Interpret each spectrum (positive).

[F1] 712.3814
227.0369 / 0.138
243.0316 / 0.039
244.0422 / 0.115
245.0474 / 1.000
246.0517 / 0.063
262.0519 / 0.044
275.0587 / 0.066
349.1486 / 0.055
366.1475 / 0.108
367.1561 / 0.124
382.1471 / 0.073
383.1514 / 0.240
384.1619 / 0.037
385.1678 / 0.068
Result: No confident match or formula. RT = 524 s

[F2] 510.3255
57.0705 / 0.174 C4H9+
67.0549 / 0.126 C5H7+
81.0702 / 0.073 C6H9+
91.8885 / 0.037
109.1013 / 0.395 C8H13+
123.1170 / 0.044 C9H15+
127.1118 / 0.163 C8H15O+
137.0966 / 0.076 C9H13O+
155.1068 / 0.836 C9H15O2+
159.1380 / 0.081 C9H19O2+
169.1225 / 0.140 C10H17O2+
173.1175 / 1.000 C9H17O3+
277.2166 / 0.052 C18H29O2+
295.2283 / 0.111
Result: C24H48NO10+; most likely C24H44O10 as [M+NH4]+. No structure assigned. RT = 525 s

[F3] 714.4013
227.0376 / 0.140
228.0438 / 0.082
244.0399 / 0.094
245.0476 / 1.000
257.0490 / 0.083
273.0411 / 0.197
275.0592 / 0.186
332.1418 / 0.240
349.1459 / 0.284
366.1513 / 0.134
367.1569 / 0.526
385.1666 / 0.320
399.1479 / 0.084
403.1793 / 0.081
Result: Not annotated. RT = 525 s

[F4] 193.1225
67.0546 / 0.146 C5H7+ (C7H10O2 lost)
79.0547 / 0.141 C6H7+ (C6H10O2 lost)
81.0338 / 1.000 C5H5O+ (C7H12O lost)
83.0858 / 0.214 C6H11+ (C6H6O2 lost)
91.0543 / 0.190 C7H7+ (C5H10O2 lost)
95.0493 / 0.469 C6H7O+ (C6H10O lost)
105.0699 / 0.154 C8H9+ (C4H8O2 lost)
119.0856 / 0.171 C9H11+ (C3H6O2 lost)
129.0701 / 0.155 C10H9+ (C2H8O2 lost)
133.1016 / 0.180 C10H13+ (C2H4O2 lost)
157.1015 / 0.149 C12H13+ (2 H2O lost)
175.1123 / 0.156 C12H15O+ (H2O lost)
175.1482 / 0.172
193.1224 / 0.318 C12H17O2+ precursor
Result: The ion is C12H17O2+. RT = 529 s

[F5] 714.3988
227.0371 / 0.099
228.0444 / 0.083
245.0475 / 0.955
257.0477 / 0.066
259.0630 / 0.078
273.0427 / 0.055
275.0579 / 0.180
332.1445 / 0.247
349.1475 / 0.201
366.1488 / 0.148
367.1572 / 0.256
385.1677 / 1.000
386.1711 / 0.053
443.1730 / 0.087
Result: Not annotated. RT = 532 s

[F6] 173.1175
55.0548 / 0.031
59.0497 / 0.044 C3H7O+ (C6H10O2 lost)
67.0547 / 0.690 C5H7+ (C4H10O3 lost)
71.0496 / 0.029
81.0701 / 0.076 C6H9+ (C3H8O3 lost)
83.0858 / 0.065 C6H11+ (C3H6O3 lost)
91.0544 / 0.032
95.0857 / 0.048 C7H11+ (C2H6O3 lost)
109.1014 / 1.000 C8H13+ (CH2O2 + H2O lost)
111.0806 / 0.032
119.0858 / 0.068 C9H11+ (3 H2O lost)
137.0963 / 0.038
155.1069 / 0.070 C9H15O2+ (H2O lost)
173.1175 / 0.104 C9H17O3+ precursor
Result: The ion is C9H17O3+. RT = 533 s

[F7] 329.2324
71.0860 / 0.211 C5H11+
81.0702 / 0.193 C6H9+
93.0700 / 0.193 C7H9+
97.1013 / 0.182 C7H13+
109.1014 / 0.285 C8H13+
121.1010 / 0.204
125.0964 / 0.233 C8H13O+
139.1119 / 0.325 C9H15O+ (C9H18O4 lost)
155.1065 / 0.195 C9H15O2+ (C9H18O3 lost)
157.1222 / 0.330 C9H17O2+ (C9H16O3 lost)
173.1173 / 0.204 C9H17O3+ (C9H16O2 lost)
275.2011 / 0.284 C18H27O2+ (3 H2O lost)
293.2112 / 1.000 C18H29O3+ (2 H2O lost)
311.2223 / 0.228 C18H31O4+ (H2O lost)
Result: The ion is C18H33O5+. RT = 538 s

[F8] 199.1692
67.0547 / 0.245 C5H7+ (C7H16O2 lost)
69.0703 / 0.196 C5H9+ (C7H14O2 lost)
81.0701 / 0.741 C6H9+ (C6H14O2 lost)
83.0858 / 0.255 C6H11+ (C6H12O2 lost)
93.0700 / 0.195 C7H9+ (C5H14O2 lost)
95.0856 / 0.218 C7H11+ (C5H12O2 lost)
106.9921 / 0.537
107.0857 / 0.382 C8H11+ (C4H12O2 lost)
121.1012 / 0.264
123.1169 / 0.256 C9H15+ (C3H8O2 lost)
125.0026 / 0.567
158.0031 / 0.542
163.1483 / 0.471 C12H19+ (2 H2O lost)
199.1693 / 1.000 C12H23O2+ precursor
Result: The ion is C12H23O2+. RT = 539 s

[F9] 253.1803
57.0340 / 0.247 C3H5O+ (C12H20O2 lost)
81.0700 / 0.211 C6H9+ (C9H16O3 lost)
93.0700 / 0.162 C7H9+ (C8H16O3 lost)
95.0856 / 0.322 C7H11+ (C8H14O3 lost)
107.0857 / 0.178 C8H11+ (C7H14O3 lost)
109.1013 / 0.103 C8H13+ (C7H12O3 lost)
121.1011 / 0.105
133.1012 / 0.123 C10H13+ (C5H12O3 lost)
135.1168 / 0.136 C10H15+ (C5H10O3 lost)
147.1167 / 0.101 C11H15+ (C4H10O3 lost)
149.1330 / 0.135 C11H17+ (C4H8O3 lost)
189.1643 / 0.272 C14H21+ (CH2O2 + H2O lost)
225.1853 / 0.798 C14H25O2+ (CO lost)
253.1799 / 1.000 C15H25O3+ precursor
Result: The ion is C15H25O3+. RT = 542 s

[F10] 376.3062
71.0860 / 0.063 C5H11+
81.0702 / 0.046 C6H9+
95.0859 / 0.044 C7H11+
99.0804 / 0.055 C6H11O+
109.1016 / 0.050 C8H13+
135.1170 / 0.042 C10H15+
141.1274 / 0.113 C9H17O+
163.1117 / 0.038
169.1227 / 0.083 C10H17O2+
259.2059 / 0.042 C18H27O+ (C2H15NO4 lost)
277.2169 / 0.260 C18H29O2+ (C2H13NO3 lost)
295.2272 / 1.000 C18H31O3+ (C2H11NO2 lost)
312.0321 / 0.052
313.2378 / 0.333 C18H33O4+ (C2H9NO lost)
Result: C20H42NO5+; most likely C20H38O5 as [M+NH4]+. No structure assigned. RT = 543 s

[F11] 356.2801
71.0859 / 0.048 C5H11+
74.0969 / 0.089 C4H12N+
95.0856 / 0.092 C7H11+
125.0964 / 0.049 C8H13O+
133.1014 / 0.070 C10H13+
141.0923 / 0.047
149.0967 / 0.082 C10H13O+
179.1068 / 0.071 C11H15O2+ (C9H23NO2 lost)
257.1899 / 0.109 C18H25O+ (C2H13NO3 lost)
275.1716 / 0.049
275.2011 / 1.000 C18H27O2+ (C2H11NO2 lost)
293.2116 / 0.856 C18H29O3+ (C2H9NO lost)
311.2215 / 0.109 C18H31O4+ (C2H7N lost)
344.1400 / 0.048
Result: Best ion formula, uncertain: C20H38NO4+. RT = 543 s

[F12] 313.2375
67.0546 / 0.145 C5H7+
71.0859 / 0.366 C5H11+
81.0701 / 0.139 C6H9+
95.0856 / 0.132 C7H11+
99.0806 / 0.296 C6H11O+
107.0857 / 0.122 C8H11+
135.1169 / 0.138 C10H15+ (C8H18O4 lost)
141.1275 / 0.554
151.1119 / 0.139 C10H15O+ (C8H18O3 lost)
161.1327 / 0.125 C12H17+ (C6H16O4 lost)
163.1119 / 0.147 C11H15O+ (C7H18O3 lost)
169.1225 / 0.222 C10H17O2+ (C8H16O2 lost)
277.2166 / 0.599 C18H29O2+ (2 H2O lost)
295.2271 / 1.000 C18H31O3+ (H2O lost)
Result: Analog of FA 18:2;O; mass difference +15.9949, +O. Formula C18H32O4, [M+H]+. The link is tentative. Co-elutes with F10, which gives this ion as a fragment: possibly formed in the source. RT = 543 s

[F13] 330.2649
67.0546 / 0.104 C5H7+
74.0967 / 0.251
81.0703 / 0.192 C6H9+
95.0858 / 0.169 C7H11+
107.0857 / 0.106 C8H11+
109.1012 / 0.156 C8H13+
120.9933 / 0.063
121.1013 / 0.192
135.1171 / 0.144 C10H15+ (C8H21NO4 lost)
147.1162 / 0.091 C11H15+ (C7H21NO4 lost)
149.1328 / 0.166 C11H17+ (C7H19NO4 lost)
155.9805 / 0.065
277.2162 / 1.000 C18H29O2+ (2 H2O + NH3 lost)
294.2163 / 0.087
Result: The ion is C18H36NO4+. RT = 544 s

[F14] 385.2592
59.0609 / 0.304
67.0546 / 0.261 C5H7+
71.0859 / 0.388 C5H11+
95.0856 / 0.493 C7H11+
99.0804 / 0.371 C6H11O+
109.1013 / 0.435 C8H13+
137.0962 / 0.354 C9H13O+
151.1120 / 0.560 C10H15O+
155.1069 / 0.670 C9H15O2+
177.1274 / 0.253 C12H17O+
275.2005 / 0.529 C18H27O2+ (C3H10O4 lost)
293.2110 / 1.000 C18H29O3+ (C3H8O3 lost)
367.2487 / 0.299 C21H35O5+ (H2O lost)
385.2580 / 0.432 C21H37O6+ precursor
Result: The ion is C21H37O6+. RT = 547 s

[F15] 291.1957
79.0545 / 0.158 C6H7+
81.0701 / 0.302 C6H9+
93.0700 / 0.142 C7H9+ (C11H18O3 lost)
97.1013 / 0.153 C7H13+ (C11H14O3 lost)
107.0856 / 0.152 C8H11+ (C10H16O3 lost)
117.0700 / 0.162 C9H9+ (C9H18O3 lost)
119.0856 / 0.372 C9H11+ (C9H16O3 lost)
125.0962 / 0.153 C8H13O+ (C10H14O2 lost)
131.0857 / 0.186 C10H11+ (C8H16O3 lost)
135.0805 / 0.243 C9H11O+ (C9H16O2 lost)
145.1014 / 0.313 C11H13+ (C7H14O3 lost)
147.0805 / 0.283 C10H11O+ (C8H16O2 lost)
273.1853 / 0.619 C18H25O2+ (H2O lost)
291.1957 / 1.000 C18H27O3+ precursor
Result: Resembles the [M+H-2H2O]+ spectrum of FA 18:2;O3 (m/z 293.2111); the precursor differs by -H2. That gives C18H27O3+. The scaffold is a hypothesis. RT = 549 s

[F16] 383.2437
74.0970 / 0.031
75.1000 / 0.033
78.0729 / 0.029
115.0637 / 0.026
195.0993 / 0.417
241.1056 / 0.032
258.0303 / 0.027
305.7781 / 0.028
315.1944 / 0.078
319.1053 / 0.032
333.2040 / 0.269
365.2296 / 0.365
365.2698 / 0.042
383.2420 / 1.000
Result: No confident match or formula. RT = 552 s

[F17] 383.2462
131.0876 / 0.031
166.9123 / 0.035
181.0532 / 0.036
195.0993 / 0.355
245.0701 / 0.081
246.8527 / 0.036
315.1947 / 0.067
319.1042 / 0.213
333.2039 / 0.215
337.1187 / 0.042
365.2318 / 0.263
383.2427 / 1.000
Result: No annotation. RT = 553 s

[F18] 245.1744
81.0701 / 0.446 C6H9+ (C7H16O4 lost)
83.0858 / 0.337 C6H11+ (C7H14O4 lost)
95.0857 / 0.353 C7H11+ (C6H14O4 lost)
97.0648 / 0.200 C6H9O+ (C7H16O3 lost)
97.1013 / 0.293 C7H13+ (C6H12O4 lost)
107.0857 / 0.333 C8H11+ (C5H14O4 lost)
121.1014 / 0.218
125.0965 / 0.190 C8H13O+ (C5H12O3 lost)
153.9957 / 0.209
163.1483 / 1.000 C12H19+ (CH6O4 lost)
173.1325 / 0.435 C13H17+ (H8O4 lost)
181.1587 / 0.483 C12H21O+ (CH2O2 + H2O lost)
227.1645 / 0.283 C13H23O3+ (H2O lost)
245.1749 / 0.993 C13H25O4+ precursor
Result: Putatively Brassylic acid (C13H24O4, [M+H]+): O=C(O)CCCCCCCCCCCC(=O)O Shorthand FA 13:1;O2. Chain, branch and double-bond positions are not determined. RT = 555 s

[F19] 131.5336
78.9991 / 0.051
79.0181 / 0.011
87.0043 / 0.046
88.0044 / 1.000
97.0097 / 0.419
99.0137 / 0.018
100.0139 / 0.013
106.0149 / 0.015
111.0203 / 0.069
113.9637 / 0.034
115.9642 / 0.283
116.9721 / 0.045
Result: Unassigned. RT = 556 s

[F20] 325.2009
81.0702 / 0.197 C6H9+
85.0286 / 0.183
95.0856 / 0.307 C7H11+
107.0857 / 0.183 C8H11+
109.0654 / 0.196 C7H9O+
119.0858 / 0.207 C9H11+
121.1014 / 0.203
141.0549 / 0.304 C7H9O3+ (C11H20O2 lost)
167.0705 / 0.212 C9H11O3+ (C9H18O2 lost)
263.2006 / 0.404
279.1958 / 0.302 C17H27O3+ (CH2O2 lost)
289.1800 / 0.279 C18H25O3+ (2 H2O lost)
307.1912 / 1.000 C18H27O4+ (H2O lost)
325.1989 / 0.876 C18H29O5+ precursor
Result: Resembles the [M+H-2H2O]+ spectrum of FA 18:2;O3 (m/z 293.2111); the precursor differs by +O2. Ion formula C18H29O5+. Treat the relationship as a lead only. RT = 556 s

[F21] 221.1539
69.0703 / 0.129 C5H9+ (C9H12O2 lost)
79.0545 / 0.301 C6H7+ (C8H14O2 lost)
81.0702 / 0.268 C6H9+ (C8H12O2 lost)
91.0543 / 0.190 C7H7+ (C7H14O2 lost)
93.0700 / 1.000 C7H9+ (C7H12O2 lost)
95.0858 / 0.143 C7H11+ (C7H10O2 lost)
105.0700 / 0.253 C8H9+ (C6H12O2 lost)
107.0856 / 0.780 C8H11+ (C6H10O2 lost)
119.0857 / 0.403 C9H11+ (C5H10O2 lost)
121.1012 / 0.205
161.1327 / 0.440 C12H17+ (C2H4O2 lost)
185.1326 / 0.292 C14H17+ (2 H2O lost)
203.1433 / 0.183 C14H19O+ (H2O lost)
221.1538 / 0.480 C14H21O2+ precursor
Result: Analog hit: Walleminone | C=C1CC(O)C(O)C(C)C(=O)CC2C1CC2(C)C | [M+H-H2O]+ | delta -14.0157 | -CH2. That gives C14H21O2+. The formula is firmer than the structure. RT = 564 s

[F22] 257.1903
129.0698 / 0.111 C10H9+ (C8H16O lost)
131.0854 / 0.126 C10H11+ (C8H14O lost)
143.0857 / 0.114 C11H11+ (C7H14O lost)
145.1013 / 0.459 C11H13+ (C7H12O lost)
157.1013 / 0.211 C12H13+ (C6H12O lost)
159.1171 / 0.500 C12H15+ (C6H10O lost)
169.1014 / 0.120 C13H13+ (C5H12O lost)
171.1171 / 0.125 C13H15+ (C5H10O lost)
173.1325 / 0.130 C13H17+ (C5H8O lost)
183.1175 / 0.118 C14H15+ (C4H10O lost)
185.1326 / 0.844 C14H17+ (C4H8O lost)
197.1332 / 0.117 C15H17+ (C3H8O lost)
239.1803 / 0.325 C18H23+ (H2O lost)
257.1902 / 1.000 C18H25O+ precursor
Result: The ion is C18H25O+. RT = 565 s

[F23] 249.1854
81.0702 / 0.163 C6H9+ (C10H16O2 lost)
95.0858 / 0.083 C7H11+ (C9H14O2 lost)
111.0441 / 0.158 C6H7O2+ (C10H18 lost)
119.0858 / 0.082 C9H11+ (C7H14O2 lost)
121.1014 / 0.071
133.1015 / 0.152 C10H13+ (C6H12O2 lost)
137.0598 / 1.000 C8H9O2+ (C8H16 lost)
147.1167 / 0.126 C11H15+ (C5H10O2 lost)
161.0962 / 0.100 C11H13O+ (C5H12O lost)
179.1072 / 0.091 C11H15O2+ (C5H10 lost)
189.1642 / 0.234 C14H21+ (C2H4O2 lost)
203.1799 / 0.188 C15H23+ (CH2O2 lost)
231.1746 / 0.182 C16H23O+ (H2O lost)
249.1855 / 0.323 C16H25O2+ precursor
Result: The ion is C16H25O2+. RT = 568 s

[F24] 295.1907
67.0547 / 0.135 C5H7+
81.0701 / 0.148 C6H9+
95.0856 / 0.095 C7H11+
107.0856 / 0.102 C8H11+ (C9H16O4 lost)
109.1013 / 0.089 C8H13+ (C9H14O4 lost)
111.0442 / 0.142 C6H7O2+ (C11H20O2 lost)
135.1169 / 0.113 C10H15+ (C7H12O4 lost)
137.0599 / 1.000 C8H9O2+ (C9H18O2 lost)
147.1169 / 0.086 C11H15+ (C6H12O4 lost)
231.1746 / 0.130 C16H23O+ (CH2O2 + H2O lost)
249.1852 / 0.117 C16H25O2+ (CH2O2 lost)
277.1805 / 0.505 C17H25O3+ (H2O lost)
277.2165 / 0.228
295.1910 / 0.128 C17H27O4+ precursor
Result: The ion is C17H27O4+. RT = 569 s

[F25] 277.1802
67.0546 / 0.074 C5H7+
81.0701 / 0.156 C6H9+ (C11H16O3 lost)
93.0700 / 0.100 C7H9+ (C10H16O3 lost)
95.0857 / 0.075 C7H11+ (C10H14O3 lost)
107.0857 / 0.091 C8H11+ (C9H14O3 lost)
109.1013 / 0.074 C8H13+ (C9H12O3 lost)
111.0442 / 0.131 C6H7O2+ (C11H18O lost)
121.1014 / 0.091
135.1170 / 0.113 C10H15+ (C7H10O3 lost)
137.0599 / 1.000 C8H9O2+ (C9H16O lost)
147.1170 / 0.080 C11H15+ (C6H10O3 lost)
203.1796 / 0.061 C15H23+ (C2H2O3 lost)
231.1746 / 0.082 C16H23O+ (CH2O2 lost)
277.1806 / 0.123 C17H25O3+ precursor
Result: The ion is C17H25O3+. RT = 569 s

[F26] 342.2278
67.0547 / 0.527 C5H7+
71.0859 / 0.276 C5H11+
81.0701 / 0.128 C6H9+
91.0544 / 0.125 C7H7+
93.0702 / 0.164 C7H9+
95.0856 / 0.475 C7H11+
109.1014 / 1.000 C8H13+
119.0858 / 0.224 C9H11+
137.0962 / 0.225 C9H13O+
155.1064 / 0.268 C9H15O2+ (C9H17NO3 lost)
168.1019 / 0.129 C9H14NO2+ (C9H18O3 lost)
173.1173 / 0.459 C9H17O3+ (C9H15NO2 lost)
208.1332 / 0.130 C12H18NO2+ (C6H14O3 lost)
306.2066 / 0.533 C18H28NO3+ (2 H2O lost)
Result: C18H32NO5+; most likely C18H31NO5 as [M+H]+. No structure assigned. Likely class: Fatty Acyls. RT = 570 s

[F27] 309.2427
67.0547 / 0.391 C5H7+
71.0859 / 0.437 C5H11+
81.0702 / 0.344 C6H9+
93.0701 / 0.439 C7H9+
95.0856 / 0.322 C7H11+
99.0806 / 0.375 C6H11O+
107.0857 / 0.363 C8H11+
109.1014 / 0.276 C8H13+
125.0962 / 0.328 C8H13O+ (C11H20O2 lost)
135.1171 / 0.267 C10H15+ (C9H18O3 lost)
151.1120 / 0.289 C10H15O+ (C9H18O2 lost)
245.0477 / 0.315
277.2166 / 1.000 C18H29O2+ (CH4O lost)
291.1961 / 0.262
Result: The ion is C19H33O3+. RT = 570 s

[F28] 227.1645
67.0547 / 0.687 C5H7+ (C8H16O3 lost)
71.0496 / 0.284 C4H7O+ (C9H16O2 lost)
79.0545 / 0.240 C6H7+ (C7H16O3 lost)
81.0702 / 1.000 C6H9+ (C7H14O3 lost)
93.0700 / 0.659 C7H9+ (C6H14O3 lost)
95.0857 / 0.375 C7H11+ (C6H12O3 lost)
107.0857 / 0.317 C8H11+ (C5H12O3 lost)
121.1013 / 0.227
133.1013 / 0.285 C10H13+ (C3H10O3 lost)
135.1169 / 0.413 C10H15+ (C3H8O3 lost)
149.1327 / 0.706 C11H17+ (C2H6O3 lost)
159.1171 / 0.496 C12H15+ (CH8O3 lost)
177.1275 / 0.226
195.1382 / 0.304
Result: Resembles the [M+H-H2O]+ spectrum of Dodecanedioic acid (O=C(O)CCCCCCCCCCC(=O)O, m/z 213.1485); the precursor differs by +CH2. That gives C13H23O3+. The scaffold is a hypothesis. RT = 571 s

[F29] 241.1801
57.0704 / 0.402 C4H9+ (C10H16O3 lost)
67.0547 / 0.203 C5H7+ (C9H18O3 lost)
71.0859 / 0.443 C5H11+ (C9H14O3 lost)
81.0701 / 0.406 C6H9+ (C8H16O3 lost)
93.0701 / 0.179 C7H9+ (C7H16O3 lost)
95.0857 / 0.149 C7H11+ (C7H14O3 lost)
121.1008 / 0.137
123.1168 / 0.183 C9H15+ (C5H10O3 lost)
141.1275 / 0.491 C9H17O+ (C5H8O2 lost)
181.1588 / 0.485 C12H21O+ (C2H4O2 lost)
187.1483 / 0.143 C14H19+ (3 H2O lost)
209.0598 / 0.129
223.1694 / 0.226 C14H23O2+ (H2O lost)
241.1799 / 1.000 C14H25O3+ precursor
Result: The ion is C14H25O3+. RT = 578 s.
Possible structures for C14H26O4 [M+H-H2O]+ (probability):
- CCCCCCCCC(=O)CCC(O)CC(=O)O (in silico): 9%
- 6-hydroxy-4-oxotetradecanoic acid, CCCCCCCCC(O)CC(=O)CCC(=O)O: 4%
- something else: 87%

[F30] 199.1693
55.0548 / 0.427 C4H7+ (C8H16O2 lost)
69.0703 / 0.532 C5H9+ (C7H14O2 lost)
81.0701 / 0.584 C6H9+ (C6H14O2 lost)
83.0857 / 0.786 C6H11+ (C6H12O2 lost)
95.0857 / 0.378 C7H11+ (C5H12O2 lost)
97.1013 / 0.566 C7H13+ (C5H10O2 lost)
106.9921 / 0.703
107.0857 / 0.519 C8H11+ (C4H12O2 lost)
115.9643 / 0.292
121.1013 / 0.396
125.0027 / 0.699
158.0031 / 0.730
163.1482 / 1.000 C12H19+ (2 H2O lost)
181.1588 / 0.286 C12H21O+ (H2O lost)
Result: The ion is C12H23O2+. RT = 580 s

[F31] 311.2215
67.0546 / 0.301 C5H7+
71.0858 / 0.305 C5H11+
81.0701 / 0.322 C6H9+
93.0702 / 0.257 C7H9+
95.0857 / 0.291 C7H11+
99.0807 / 0.269 C6H11O+
107.0857 / 0.240 C8H11+
109.1014 / 0.380 C8H13+
125.0961 / 0.409 C8H13O+ (C10H18O3 lost)
139.1118 / 0.282 C9H15O+ (C9H16O3 lost)
151.1117 / 0.233 C10H15O+ (C8H16O3 lost)
275.2011 / 0.589 C18H27O2+ (2 H2O lost)
293.2113 / 1.000 C18H29O3+ (H2O lost)
311.2219 / 0.278 C18H31O4+ precursor
Result: The ion is C18H31O4+. RT = 581 s

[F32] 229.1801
57.0340 / 0.668 C3H5O+ (C10H20O2 lost)
67.0547 / 0.236 C5H7+ (C8H18O3 lost)
69.0703 / 0.219 C5H9+ (C8H16O3 lost)
81.0702 / 0.314 C6H9+ (C7H16O3 lost)
83.0857 / 0.216 C6H11+ (C7H14O3 lost)
95.0857 / 0.645 C7H11+ (C6H14O3 lost)
97.1013 / 0.261 C7H13+ (C6H12O3 lost)
109.1013 / 0.907 C8H13+ (C5H12O3 lost)
121.1013 / 0.323
123.1168 / 0.169 C9H15+ (C4H10O3 lost)
163.9405 / 0.162
165.1639 / 0.330
175.1482 / 0.435 C13H19+ (3 H2O lost)
229.1799 / 1.000 C13H25O3+ precursor
Result: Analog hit: FA 18:2;O | [M+H]+ | delta -68.0626 | -C5H8. Likely C13H24O3, observed as [M+H]+. The formula is firmer than the structure. RT = 581 s

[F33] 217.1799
55.0548 / 0.368 C4H7+ (C8H18O3 lost)
69.0704 / 0.445 C5H9+ (C7H16O3 lost)
81.0702 / 0.423 C6H9+ (C6H16O3 lost)
83.0857 / 0.628 C6H11+ (C6H14O3 lost)
95.0856 / 0.304 C7H11+ (C5H14O3 lost)
97.0649 / 0.211 C6H9O+ (C6H16O2 lost)
97.1013 / 0.452 C7H13+ (C5H12O3 lost)
107.0857 / 0.405 C8H11+ (C4H14O3 lost)
121.1014 / 0.319
141.0653 / 0.224
150.0710 / 0.386
163.1483 / 1.000 C12H19+ (3 H2O lost)
176.1051 / 0.234
181.1585 / 0.415 C12H21O+ (2 H2O lost)
Result: C12H25O3+; most likely C12H24O3 as [M+H]+. No structure assigned. RT = 582 s

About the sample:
Acquired on: Q Exactive
This injection: method: reverse phase C18, positive ESI, Q Exactive; material: Tomato; extract: methanol-water 1:1
Data set: Burger ingredients common human diet
